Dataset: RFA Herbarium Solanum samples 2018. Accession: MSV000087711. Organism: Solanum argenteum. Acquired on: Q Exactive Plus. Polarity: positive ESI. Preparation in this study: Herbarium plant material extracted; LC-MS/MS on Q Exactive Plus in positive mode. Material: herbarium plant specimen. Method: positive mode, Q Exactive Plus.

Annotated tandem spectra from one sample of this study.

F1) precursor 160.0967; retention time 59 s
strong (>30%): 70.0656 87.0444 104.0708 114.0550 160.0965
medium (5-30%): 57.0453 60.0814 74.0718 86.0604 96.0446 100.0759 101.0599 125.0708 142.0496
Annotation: C7H14NO3+; most likely C7H13NO3 as [M+H]+. No structure assigned.

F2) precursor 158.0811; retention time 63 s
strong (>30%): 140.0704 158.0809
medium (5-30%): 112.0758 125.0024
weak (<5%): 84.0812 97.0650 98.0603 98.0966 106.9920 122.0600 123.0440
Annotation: Level 3: related to the [M+H]+ ion of swainsonine, OC1CN2CCCC(O)C2C1O, with -CH4 (-16.0313 Da). That gives C7H11NO3 ([M+H]+). The formula is firmer than the structure.

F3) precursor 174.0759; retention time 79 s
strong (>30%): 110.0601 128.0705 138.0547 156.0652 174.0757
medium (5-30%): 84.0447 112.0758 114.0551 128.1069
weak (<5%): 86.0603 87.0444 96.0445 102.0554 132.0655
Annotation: The ion is C7H12NO4+.

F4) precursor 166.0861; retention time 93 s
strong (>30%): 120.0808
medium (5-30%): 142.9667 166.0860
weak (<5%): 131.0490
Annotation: The ion is C9H12NO2+. Class: Carboxylic acids and derivatives.

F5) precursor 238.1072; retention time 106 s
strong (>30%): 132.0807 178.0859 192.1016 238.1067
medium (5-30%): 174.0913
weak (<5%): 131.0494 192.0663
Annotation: C12H16NO4+; most likely C12H15NO4 as [M+H]+. No structure assigned. Class: Carboxylic acids and derivatives.
Possible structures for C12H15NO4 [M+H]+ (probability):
2-(2-carboxyethylamino)-3-phenylpropanoic acid, O=C(O)CCNC(Cc1ccccc1)C(=O)O (in silico): 22%
not listed: 78%

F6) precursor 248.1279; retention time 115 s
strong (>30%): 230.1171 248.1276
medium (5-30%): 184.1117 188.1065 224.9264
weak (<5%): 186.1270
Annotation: C14H18NO3+; most likely C14H17NO3 as [M+H]+. No structure assigned.

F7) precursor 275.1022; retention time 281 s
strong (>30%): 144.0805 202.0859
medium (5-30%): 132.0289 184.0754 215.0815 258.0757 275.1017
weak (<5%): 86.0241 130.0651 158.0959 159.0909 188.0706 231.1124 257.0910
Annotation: C14H15N2O4+; most likely C14H14N2O4 as [M+H]+. No structure assigned.
Possible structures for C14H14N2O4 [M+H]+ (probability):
O=C(O)CN1Cc2[nH]c3ccccc3c2CC1C(=O)O (in silico): 12%
CC1(C(=O)O)NC(C(=O)O)Cc2c1[nH]c1ccccc21: 5%
not listed: 83%

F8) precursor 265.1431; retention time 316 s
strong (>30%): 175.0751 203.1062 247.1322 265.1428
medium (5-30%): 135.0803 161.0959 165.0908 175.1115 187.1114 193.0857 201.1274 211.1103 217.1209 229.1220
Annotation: C15H21O4+; most likely C15H20O4 as [M+H]+. No structure assigned.

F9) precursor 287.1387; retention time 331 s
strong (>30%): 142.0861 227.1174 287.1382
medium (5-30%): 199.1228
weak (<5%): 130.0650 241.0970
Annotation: C16H19N2O3+; most likely C16H18N2O3 as [M+H]+. No structure assigned.

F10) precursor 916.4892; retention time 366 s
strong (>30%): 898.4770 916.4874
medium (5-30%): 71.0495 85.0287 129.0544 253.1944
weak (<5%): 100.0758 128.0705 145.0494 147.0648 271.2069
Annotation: C45H74NO18+; most likely C45H73NO18 as [M+H]+. No structure assigned. Class: Steroids and steroid derivatives.
Possible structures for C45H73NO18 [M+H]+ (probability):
CC1OC(OC2C(OC3C(O)C(O)OC(CO)C3O)OC(CO)C(O)C2OC2CCC3(C)C(=CCC4C3CCC3(C)C4CC4OC5(NCC(CO)CC5O)C(C)C43)C2)C(O)C(O)C1O (in silico): 13%
not listed: 87%

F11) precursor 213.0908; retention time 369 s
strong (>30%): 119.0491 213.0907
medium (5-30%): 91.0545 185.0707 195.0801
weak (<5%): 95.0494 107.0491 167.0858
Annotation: The ion is C14H13O2+.

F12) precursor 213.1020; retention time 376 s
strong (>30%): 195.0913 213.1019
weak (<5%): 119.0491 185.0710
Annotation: C13H13N2O+; most likely C13H12N2O as [M+H]+. No structure assigned.
Possible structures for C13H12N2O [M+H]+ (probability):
Cordysinin C, CC(O)c1nccc2c1[nH]c1ccccc12: 24%
not listed: 76%
